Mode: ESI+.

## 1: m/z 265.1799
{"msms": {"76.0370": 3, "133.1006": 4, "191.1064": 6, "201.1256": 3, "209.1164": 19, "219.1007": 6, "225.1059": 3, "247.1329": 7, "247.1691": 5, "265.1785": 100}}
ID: Ion formula C16H25O3+; adduct and structure open. Eluted at 12 s.
Possible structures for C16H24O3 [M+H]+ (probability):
CCOC(=O)C1=C(C)OC(C)(C)C2CCC(C)=CC12 0.13
not listed 0.87
Peak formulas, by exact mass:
191.1064 C12H15O2+ (loss of C4H10O)
201.1256 C14H17O+ (loss of C2H8O2)
209.1164 C12H17O3+ (loss of C4H8)
247.1691 C16H23O2+ (loss of H2O)
265.1785 C16H25O3+ (precursor)

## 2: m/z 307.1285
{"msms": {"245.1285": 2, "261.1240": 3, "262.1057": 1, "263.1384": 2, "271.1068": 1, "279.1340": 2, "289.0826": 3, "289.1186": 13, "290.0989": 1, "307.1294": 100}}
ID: No annotation. Eluted at 105 s.

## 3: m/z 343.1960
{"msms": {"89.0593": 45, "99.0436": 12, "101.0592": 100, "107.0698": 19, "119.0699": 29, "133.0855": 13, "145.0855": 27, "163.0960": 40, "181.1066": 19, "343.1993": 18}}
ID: C14H31O9+; most likely C14H30O9 as [M+H]+. No structure assigned. Eluted at 127 s.
Peak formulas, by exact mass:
89.0593 C4H9O2+
99.0436 C5H7O2+
101.0592 C5H9O2+
107.0698 C4H11O3+
119.0699 C5H11O3+
145.0855 C7H13O3+
163.0960 C7H15O4+
181.1066 C7H17O5+

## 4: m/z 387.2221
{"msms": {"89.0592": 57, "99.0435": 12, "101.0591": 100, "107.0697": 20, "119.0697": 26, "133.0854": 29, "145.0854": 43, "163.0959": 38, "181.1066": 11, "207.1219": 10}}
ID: C16H35O10+; most likely C16H34O10 as [M+H]+. No structure assigned. Eluted at 148 s.
Possible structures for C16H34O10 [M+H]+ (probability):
OCCOCCOCC(O)COCCOCC(O)COCCOCCO (in silico) 0.11
OCCOCC(COCCOCC(COCCO)OCCO)OCCO 0.05
not listed 0.84
Peak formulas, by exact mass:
89.0592 C4H9O2+
99.0435 C5H7O2+
101.0591 C5H9O2+
107.0697 C4H11O3+
119.0697 C5H11O3+
145.0854 C7H13O3+
163.0959 C7H15O4+
181.1066 C7H17O5+
207.1219 C9H19O5+

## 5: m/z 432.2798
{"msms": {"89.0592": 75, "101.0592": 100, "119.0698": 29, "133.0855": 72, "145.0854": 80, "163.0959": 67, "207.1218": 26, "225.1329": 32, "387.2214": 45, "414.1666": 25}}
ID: C18H42NO10+; most likely C18H38O10 as [M+NH4]+. No structure assigned. Eluted at 151 s.
Possible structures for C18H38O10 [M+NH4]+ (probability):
Nonaethylene glycol, OCCOCCOCCOCCOCCOCCOCCOCCOCCO 0.30
not listed 0.70
Peak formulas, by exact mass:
89.0592 C4H9O2+
101.0592 C5H9O2+
119.0698 C5H11O3+
145.0854 C7H13O3+
163.0959 C7H15O4+
207.1218 C9H19O5+
225.1329 C9H21O6+
387.2214 C16H35O10+ (loss of C2H7N)

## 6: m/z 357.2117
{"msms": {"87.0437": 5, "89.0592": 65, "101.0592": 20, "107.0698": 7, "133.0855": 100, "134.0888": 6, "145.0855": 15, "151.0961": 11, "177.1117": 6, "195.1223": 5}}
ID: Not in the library, but it fragments like Nonaethylene glycol (OCCOCCOCCOCCOCCOCCOCCOCCOCCO) offset by -58.0419 = -C3H6O. Ion C15H33O9+, neutral C15H32O9. The scaffold is a hypothesis. Eluted at 165 s.
Peak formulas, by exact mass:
87.0437 C4H7O2+
89.0592 C4H9O2+
107.0698 C4H11O3+
177.1117 C8H17O4+
195.1223 C8H19O5+

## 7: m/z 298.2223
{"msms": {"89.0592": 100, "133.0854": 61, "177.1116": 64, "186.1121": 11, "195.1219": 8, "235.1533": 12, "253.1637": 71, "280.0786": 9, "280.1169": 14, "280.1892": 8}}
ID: C13H32NO6+; most likely C13H28O6 as [M+NH4]+. No structure assigned. Class: Organooxygen compounds. Eluted at 165 s.
Peak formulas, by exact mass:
89.0592 C4H9O2+
195.1219 C8H19O5+
235.1533 C11H23O5+ (loss of C2H9NO)
253.1637 C11H25O6+ (loss of C2H7N)

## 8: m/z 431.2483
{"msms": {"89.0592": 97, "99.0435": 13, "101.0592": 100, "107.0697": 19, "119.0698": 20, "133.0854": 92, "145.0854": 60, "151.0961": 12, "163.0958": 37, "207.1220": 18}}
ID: C18H39O11+; most likely C18H38O11 as [M+H]+. No structure assigned. Class: Organooxygen compounds. Eluted at 169 s.
Peak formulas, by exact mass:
89.0592 C4H9O2+
99.0435 C5H7O2+
101.0592 C5H9O2+
107.0697 C4H11O3+
119.0698 C5H11O3+
145.0854 C7H13O3+
151.0961 C6H15O4+
163.0958 C7H15O4+
207.1220 C9H19O5+

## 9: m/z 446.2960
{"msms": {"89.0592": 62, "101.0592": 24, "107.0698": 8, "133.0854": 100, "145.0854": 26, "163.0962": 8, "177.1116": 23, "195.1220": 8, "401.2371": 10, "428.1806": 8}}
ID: C19H44NO10+; most likely C19H40O10 as [M+NH4]+. No structure assigned. Eluted at 184 s.
Peak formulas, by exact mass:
89.0592 C4H9O2+
101.0592 C5H9O2+
107.0698 C4H11O3+
145.0854 C7H13O3+
163.0962 C7H15O4+
177.1116 C8H17O4+
195.1220 C8H19O5+
401.2371 C17H37O10+ (loss of C2H7N)

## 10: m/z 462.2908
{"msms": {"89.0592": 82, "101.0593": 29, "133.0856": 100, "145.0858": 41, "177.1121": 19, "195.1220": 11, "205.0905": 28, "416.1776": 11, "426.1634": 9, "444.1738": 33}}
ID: C19H44NO11+; most likely C19H40O11 as [M+NH4]+. No structure assigned. Eluted at 192 s.
Peak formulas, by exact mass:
89.0592 C4H9O2+
101.0593 C5H9O2+
145.0858 C7H13O3+
177.1121 C8H17O4+
195.1220 C8H19O5+

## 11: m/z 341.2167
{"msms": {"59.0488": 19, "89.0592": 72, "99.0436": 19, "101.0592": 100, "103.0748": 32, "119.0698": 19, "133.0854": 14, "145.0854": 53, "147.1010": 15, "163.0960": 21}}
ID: C15H33O8+; most likely C15H32O8 as [M+H]+. No structure assigned. Eluted at 196 s.
Peak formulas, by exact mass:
59.0488 C3H7O+
89.0592 C4H9O2+
99.0436 C5H7O2+
101.0592 C5H9O2+
103.0748 C5H11O2+
119.0698 C5H11O3+
145.0854 C7H13O3+
147.1010 C7H15O3+
163.0960 C7H15O4+

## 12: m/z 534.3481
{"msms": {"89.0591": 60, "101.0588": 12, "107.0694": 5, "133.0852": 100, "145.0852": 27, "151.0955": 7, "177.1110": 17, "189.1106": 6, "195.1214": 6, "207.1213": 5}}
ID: C23H52NO12+; most likely C23H48O12 as [M+NH4]+. No structure assigned. Eluted at 205 s.
Possible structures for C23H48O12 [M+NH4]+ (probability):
COCCOCCOCCOCCOCCOCCOCCOCCOCCOCCOCCO 0.17
CC(O)COCCOCCOCCOCCOCCOCCOCCOCCOCCOCCO 0.08
not listed 0.75
Peak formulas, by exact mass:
89.0591 C4H9O2+
101.0588 C5H9O2+
107.0694 C4H11O3+
145.0852 C7H13O3+
151.0955 C6H15O4+
177.1110 C8H17O4+
189.1106 C9H17O4+
195.1214 C8H19O5+
207.1213 C9H19O5+

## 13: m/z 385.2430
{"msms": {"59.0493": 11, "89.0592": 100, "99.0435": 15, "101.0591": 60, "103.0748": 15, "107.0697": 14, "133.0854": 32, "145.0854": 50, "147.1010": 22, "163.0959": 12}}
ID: C17H37O9+; most likely C17H36O9 as [M+H]+. No structure assigned. Class: Glycerolipids. Eluted at 212 s.
Peak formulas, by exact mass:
59.0493 C3H7O+
89.0592 C4H9O2+
99.0435 C5H7O2+
101.0591 C5H9O2+
103.0748 C5H11O2+
107.0697 C4H11O3+
145.0854 C7H13O3+
147.1010 C7H15O3+
163.0959 C7H15O4+

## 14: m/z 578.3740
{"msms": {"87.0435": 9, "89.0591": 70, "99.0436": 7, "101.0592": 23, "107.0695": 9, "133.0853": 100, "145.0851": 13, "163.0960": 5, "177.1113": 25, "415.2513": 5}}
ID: C25H56NO13+; most likely C25H52O13 as [M+NH4]+. No structure assigned. Eluted at 218 s.
Possible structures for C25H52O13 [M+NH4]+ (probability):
COCCOCCOCCOCCOCCOCCOCCOCCOCCOCCOCCOCCO 0.19
CC(O)COCCOCCOCCOCCOCCOCCOCCOCCOCCOCCOCCO 0.11
not listed 0.70
Peak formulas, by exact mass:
87.0435 C4H7O2+
89.0591 C4H9O2+
99.0436 C5H7O2+
101.0592 C5H9O2+
107.0695 C4H11O3+
145.0851 C7H13O3+
163.0960 C7H15O4+
177.1113 C8H17O4+
415.2513 C18H39O10+

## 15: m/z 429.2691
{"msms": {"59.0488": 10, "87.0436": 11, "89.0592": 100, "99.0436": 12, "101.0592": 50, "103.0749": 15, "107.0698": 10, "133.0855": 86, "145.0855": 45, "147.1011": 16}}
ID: C19H41O10+; most likely C19H40O10 as [M+H]+. No structure assigned. Eluted at 224 s.
Possible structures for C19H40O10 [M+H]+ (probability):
nonaethylene glycol monomethyl ether, COCCOCCOCCOCCOCCOCCOCCOCCOCCO 0.11
not listed 0.89
Peak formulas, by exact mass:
59.0488 C3H7O+
87.0436 C4H7O2+
89.0592 C4H9O2+
99.0436 C5H7O2+
101.0592 C5H9O2+
103.0749 C5H11O2+
107.0698 C4H11O3+
145.0855 C7H13O3+
147.1011 C7H15O3+

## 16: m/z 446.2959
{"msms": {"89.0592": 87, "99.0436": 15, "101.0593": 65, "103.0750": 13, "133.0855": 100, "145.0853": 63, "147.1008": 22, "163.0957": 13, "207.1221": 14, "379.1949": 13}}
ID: C19H44NO10+; most likely C19H40O10 as [M+NH4]+. No structure assigned. Eluted at 225 s.
Possible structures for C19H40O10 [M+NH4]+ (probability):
nonaethylene glycol monomethyl ether, COCCOCCOCCOCCOCCOCCOCCOCCOCCO 0.24
CC(O)COCCOCCOCCOCCOCCOCCOCCOCCO 0.06
not listed 0.70
Peak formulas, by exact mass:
89.0592 C4H9O2+
99.0436 C5H7O2+
101.0593 C5H9O2+
103.0750 C5H11O2+
145.0853 C7H13O3+
147.1008 C7H15O3+
163.0957 C7H15O4+
207.1221 C9H19O5+

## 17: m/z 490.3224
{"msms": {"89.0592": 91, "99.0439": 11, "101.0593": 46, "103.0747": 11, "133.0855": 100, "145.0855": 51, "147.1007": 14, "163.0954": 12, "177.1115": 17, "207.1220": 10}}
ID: C21H48NO11+; most likely C21H44O11 as [M+NH4]+. No structure assigned. Eluted at 238 s.
Possible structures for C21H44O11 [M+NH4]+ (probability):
COCCOCCOCCOCCOCCOCCOCCOCCOCCOCCO 0.09
CC(O)COCCOCCOCCOCCOCCOCCOCCOCCOCCO 0.04
not listed 0.87
Peak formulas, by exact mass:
89.0592 C4H9O2+
99.0439 C5H7O2+
101.0593 C5H9O2+
103.0747 C5H11O2+
145.0855 C7H13O3+
147.1007 C7H15O3+
163.0954 C7H15O4+
177.1115 C8H17O4+
207.1220 C9H19O5+

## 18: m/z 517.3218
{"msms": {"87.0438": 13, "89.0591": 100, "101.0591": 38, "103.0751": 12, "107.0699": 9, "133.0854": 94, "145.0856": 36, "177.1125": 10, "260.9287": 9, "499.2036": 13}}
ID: C23H49O12+; most likely C23H48O12 as [M+H]+. No structure assigned. Eluted at 246 s.
Possible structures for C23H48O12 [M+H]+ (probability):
COCCOCCOCCOCCOCCOCCOCCOCCOCCOCCOCCO 0.30
not listed 0.70
Peak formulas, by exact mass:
87.0438 C4H7O2+
89.0591 C4H9O2+
101.0591 C5H9O2+
103.0751 C5H11O2+
107.0699 C4H11O3+
145.0856 C7H13O3+

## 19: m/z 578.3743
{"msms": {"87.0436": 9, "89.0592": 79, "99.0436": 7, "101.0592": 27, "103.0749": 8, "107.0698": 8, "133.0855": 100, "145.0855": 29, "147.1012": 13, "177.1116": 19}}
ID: C25H56NO13+; most likely C25H52O13 as [M+NH4]+. No structure assigned. Eluted at 254 s.
Possible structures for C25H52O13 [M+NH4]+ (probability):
COCCOCCOCCOCCOCCOCCOCCOCCOCCOCCOCCOCCO 0.19
CC(O)COCCOCCOCCOCCOCCOCCOCCOCCOCCOCCOCCO 0.11
not listed 0.70
Peak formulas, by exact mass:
87.0436 C4H7O2+
89.0592 C4H9O2+
99.0436 C5H7O2+
101.0592 C5H9O2+
103.0749 C5H11O2+
107.0698 C4H11O3+
145.0855 C7H13O3+
147.1012 C7H15O3+
177.1116 C8H17O4+

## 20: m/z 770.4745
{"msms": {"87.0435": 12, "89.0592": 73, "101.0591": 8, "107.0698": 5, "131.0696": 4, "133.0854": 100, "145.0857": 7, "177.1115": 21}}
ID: C33H72NO18+; most likely C33H68O18 as [M+NH4]+. No structure assigned. Eluted at 260 s.
Possible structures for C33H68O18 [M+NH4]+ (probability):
OCCOCCOCCOCCOCCOCC(COCCOCCOCCOCCOCCO)OCCOCCOCCOCCOCCO 0.13
not listed 0.87
Peak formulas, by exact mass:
87.0435 C4H7O2+
89.0592 C4H9O2+
101.0591 C5H9O2+
107.0698 C4H11O3+
131.0696 C6H11O3+
145.0857 C7H13O3+
177.1115 C8H17O4+

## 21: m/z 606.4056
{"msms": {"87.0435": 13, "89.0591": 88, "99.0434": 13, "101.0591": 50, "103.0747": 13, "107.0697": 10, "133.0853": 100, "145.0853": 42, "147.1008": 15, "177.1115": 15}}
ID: C27H60NO13+; most likely C27H56O13 as [M+NH4]+. No structure assigned. Eluted at 296 s.
Peak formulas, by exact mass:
87.0435 C4H7O2+
89.0591 C4H9O2+
99.0434 C5H7O2+
101.0591 C5H9O2+
103.0747 C5H11O2+
107.0697 C4H11O3+
145.0853 C7H13O3+
147.1008 C7H15O3+
177.1115 C8H17O4+

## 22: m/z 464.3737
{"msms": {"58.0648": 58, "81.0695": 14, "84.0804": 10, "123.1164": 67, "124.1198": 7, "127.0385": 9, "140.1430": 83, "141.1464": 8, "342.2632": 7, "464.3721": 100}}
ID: Ion formula C28H50NO4+; adduct and structure open. Eluted at 305 s.
Peak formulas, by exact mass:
58.0648 C3H8N+
81.0695 C6H9+
84.0804 C5H10N+
123.1164 C9H15+
127.0385 C6H7O3+
140.1430 C9H18N+
342.2632 C19H36NO4+
464.3721 C28H50NO4+ (precursor)

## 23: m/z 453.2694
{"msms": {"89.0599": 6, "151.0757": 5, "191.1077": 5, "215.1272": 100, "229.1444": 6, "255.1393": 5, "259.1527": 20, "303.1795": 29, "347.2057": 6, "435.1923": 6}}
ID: C21H41O10+; most likely C21H40O10 as [M+H]+. No structure assigned. Eluted at 345 s.
Possible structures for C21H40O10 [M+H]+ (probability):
O=C(CCCCCCCC(=O)OCCOCCOCCO)OCCOCCOCCO (in silico) 0.09
O=C(O)CCCCCCCC(=O)OCCOCCOCCOCCOCCOCCO (in silico) 0.04
not listed 0.87
Peak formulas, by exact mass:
89.0599 C4H9O2+
215.1272 C11H19O4+
259.1527 C13H23O5+
303.1795 C15H27O6+
347.2057 C17H31O7+

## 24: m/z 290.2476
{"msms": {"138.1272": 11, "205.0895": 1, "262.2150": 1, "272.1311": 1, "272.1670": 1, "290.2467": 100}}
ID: Ion formula C19H32NO+; adduct and structure open. Eluted at 358 s.
Peak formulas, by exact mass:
138.1272 C9H16N+
262.2150 C17H28NO+ (loss of C2H4)
290.2467 C19H32NO+ (precursor)

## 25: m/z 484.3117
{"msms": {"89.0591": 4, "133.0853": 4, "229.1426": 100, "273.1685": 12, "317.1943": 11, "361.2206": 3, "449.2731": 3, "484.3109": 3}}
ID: C22H46NO10+; most likely C22H42O10 as [M+NH4]+. No structure assigned. Eluted at 377 s.
Possible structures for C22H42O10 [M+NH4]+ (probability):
O=C(O)CCCCCCCCC(=O)OCCOCCOCCOCCOCCOCCO (in silico) 0.18
bis[2-[2-(2-hydroxyethoxy)ethoxy]ethyl] decanedioate, O=C(CCCCCCCCC(=O)OCCOCCOCCO)OCCOCCOCCO 0.06
not listed 0.76
Peak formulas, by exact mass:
89.0591 C4H9O2+
229.1426 C12H21O4+
484.3109 C22H46NO10+ (precursor)

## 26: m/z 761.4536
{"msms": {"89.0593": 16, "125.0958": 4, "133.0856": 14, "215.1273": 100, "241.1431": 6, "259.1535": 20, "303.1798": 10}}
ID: Ion formula C35H69O17+; adduct and structure open. Eluted at 379 s.
Peak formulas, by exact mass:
89.0593 C4H9O2+
215.1273 C11H19O4+
241.1431 C13H21O4+
259.1535 C13H23O5+
303.1798 C15H27O6+

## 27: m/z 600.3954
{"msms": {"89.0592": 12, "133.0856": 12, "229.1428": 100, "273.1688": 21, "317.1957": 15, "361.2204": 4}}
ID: C28H58NO12+; most likely C28H54O12 as [M+NH4]+. No structure assigned. Eluted at 387 s.
Peak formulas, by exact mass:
89.0592 C4H9O2+
229.1428 C12H21O4+
273.1688 C14H25O5+
317.1957 C16H29O6+

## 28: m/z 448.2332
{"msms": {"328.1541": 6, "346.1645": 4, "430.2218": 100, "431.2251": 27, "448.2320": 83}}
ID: C24H34NO7+; most likely C24H33NO7 as [M+H]+. No structure assigned. Eluted at 402 s.
Peak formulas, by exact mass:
328.1541 C19H22NO4+
346.1645 C19H24NO5+
430.2218 C24H32NO6+ (loss of H2O)
448.2320 C24H34NO7+ (precursor)

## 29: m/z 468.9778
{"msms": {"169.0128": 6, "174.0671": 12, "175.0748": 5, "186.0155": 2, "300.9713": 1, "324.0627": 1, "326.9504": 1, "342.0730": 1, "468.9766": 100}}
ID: Unknown. Eluted at 422 s.

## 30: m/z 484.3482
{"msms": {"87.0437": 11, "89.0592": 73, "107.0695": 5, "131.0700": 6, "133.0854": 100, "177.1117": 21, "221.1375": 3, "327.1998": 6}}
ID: C23H50NO9+; most likely C23H46O9 as [M+NH4]+. No structure assigned. Eluted at 453 s.
Possible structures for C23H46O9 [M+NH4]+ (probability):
CCCCCCCCOCCOCCOCCOCCOCCOCCOCC(=O)OC 0.09
CCCCCCCCOCCOCCOCCOCCOCCOCCOCCC(=O)O 0.04
not listed 0.87
Peak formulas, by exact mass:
87.0437 C4H7O2+
89.0592 C4H9O2+
107.0695 C4H11O3+
131.0700 C6H11O3+
177.1117 C8H17O4+
327.1998 C14H31O8+

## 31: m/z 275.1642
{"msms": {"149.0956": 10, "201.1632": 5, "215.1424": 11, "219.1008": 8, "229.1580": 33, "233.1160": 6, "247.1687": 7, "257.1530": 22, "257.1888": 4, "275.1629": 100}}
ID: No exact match. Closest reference: Terrecyclic Acid, C=C1C(=O)CC2C3CCC(C(=O)O)C12CC3(C)C ([M+H]+ 249.1485), shifted by +26.0157 (+C2H2). Ion C17H23O3+, neutral C17H22O3. Treat the relationship as a lead only. Eluted at 474 s.
Peak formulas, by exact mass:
149.0956 C10H13O+
201.1632 C15H21+ (loss of C2H2O3)
215.1424 C15H19O+ (loss of C2H4O2)
219.1008 C13H15O3+ (loss of C4H8)
229.1580 C16H21O+ (loss of CH2O2)
247.1687 C16H23O2+ (loss of CO)
257.1530 C17H21O2+ (loss of H2O)
275.1629 C17H23O3+ (precursor)

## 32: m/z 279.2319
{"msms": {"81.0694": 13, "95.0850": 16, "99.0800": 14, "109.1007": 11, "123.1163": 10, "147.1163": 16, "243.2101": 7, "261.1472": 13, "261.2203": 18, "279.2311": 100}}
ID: Ion formula C18H31O2+; adduct and structure open. Eluted at 479 s.
Peak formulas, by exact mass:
81.0694 C6H9+
95.0850 C7H11+
99.0800 C6H11O+
109.1007 C8H13+
123.1163 C9H15+
147.1163 C11H15+
243.2101 C18H27+ (loss of 2 H2O)
261.2203 C18H29O+ (loss of H2O)
279.2311 C18H31O2+ (precursor)

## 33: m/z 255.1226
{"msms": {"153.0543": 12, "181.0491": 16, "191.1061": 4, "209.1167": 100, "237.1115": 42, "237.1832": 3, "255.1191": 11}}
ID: Ion formula C13H19O5+; adduct and structure open. Eluted at 485 s.
Peak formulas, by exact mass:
153.0543 C8H9O3+
181.0491 C9H9O4+ (loss of C4H10O)
209.1167 C12H17O3+ (loss of CH2O2)
237.1115 C13H17O4+ (loss of H2O)
255.1191 C13H19O5+ (precursor)

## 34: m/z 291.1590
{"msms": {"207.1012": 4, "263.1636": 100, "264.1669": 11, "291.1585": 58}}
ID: Ion formula C17H23O4+; adduct and structure open. Eluted at 488 s.
Peak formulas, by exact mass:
263.1636 C16H23O3+ (loss of CO)
291.1585 C17H23O4+ (precursor)

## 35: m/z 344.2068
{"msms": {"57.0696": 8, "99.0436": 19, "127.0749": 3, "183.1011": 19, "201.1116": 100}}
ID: Ion formula C17H30NO6+; adduct and structure open. Eluted at 493 s.
Peak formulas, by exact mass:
57.0696 C4H9+
99.0436 C5H7O2+
183.1011 C10H15O3+
201.1116 C10H17O4+

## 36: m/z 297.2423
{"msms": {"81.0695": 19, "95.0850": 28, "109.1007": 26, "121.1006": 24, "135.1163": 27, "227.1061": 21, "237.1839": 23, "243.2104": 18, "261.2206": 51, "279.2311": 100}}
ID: Ion formula C18H33O3+; adduct and structure open. Eluted at 521 s.
Peak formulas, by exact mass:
81.0695 C6H9+
95.0850 C7H11+
109.1007 C8H13+
121.1006 C9H13+
135.1163 C10H15+
237.1839 C15H25O2+ (loss of C3H8O)
243.2104 C18H27+ (loss of 3 H2O)
261.2206 C18H29O+ (loss of 2 H2O)
279.2311 C18H31O2+ (loss of H2O)

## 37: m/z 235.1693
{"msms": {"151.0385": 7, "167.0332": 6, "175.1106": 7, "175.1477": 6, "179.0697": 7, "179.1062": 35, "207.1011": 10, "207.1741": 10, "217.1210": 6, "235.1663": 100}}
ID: Ion formula C15H23O2+; adduct and structure open. Eluted at 524 s.
Peak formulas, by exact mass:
175.1106 C12H15O+ (loss of C3H8O)
175.1477 C13H19+ (loss of C2H4O2)
179.1062 C11H15O2+ (loss of C4H8)
207.1741 C14H23O+ (loss of CO)
235.1663 C15H23O2+ (precursor)

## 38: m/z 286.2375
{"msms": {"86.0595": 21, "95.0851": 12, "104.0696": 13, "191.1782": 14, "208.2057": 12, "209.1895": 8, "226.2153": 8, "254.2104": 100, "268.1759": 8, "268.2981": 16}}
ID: Ion formula C16H32NO3+; adduct and structure open. Eluted at 537 s.
Peak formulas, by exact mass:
86.0595 C4H8NO+
95.0851 C7H11+
104.0696 C4H10NO2+
191.1782 C14H23+ (loss of C2H9NO3)
208.2057 C14H26N+ (loss of C2H6O3)
209.1895 C14H25O+ (loss of C2H7NO2)
226.2153 C14H28NO+ (loss of C2H4O2)
254.2104 C15H28NO2+ (loss of CH4O)

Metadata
Source given for the study: environmental samples
MS platform: LTQ Orbitrap Elite
Material: seawater or river water
Setting: surf zone
Method: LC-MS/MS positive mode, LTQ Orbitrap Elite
Extract: PPL solid-phase extraction
Latitude and longitude as deposited: 32.87 N, 117.26 W
Data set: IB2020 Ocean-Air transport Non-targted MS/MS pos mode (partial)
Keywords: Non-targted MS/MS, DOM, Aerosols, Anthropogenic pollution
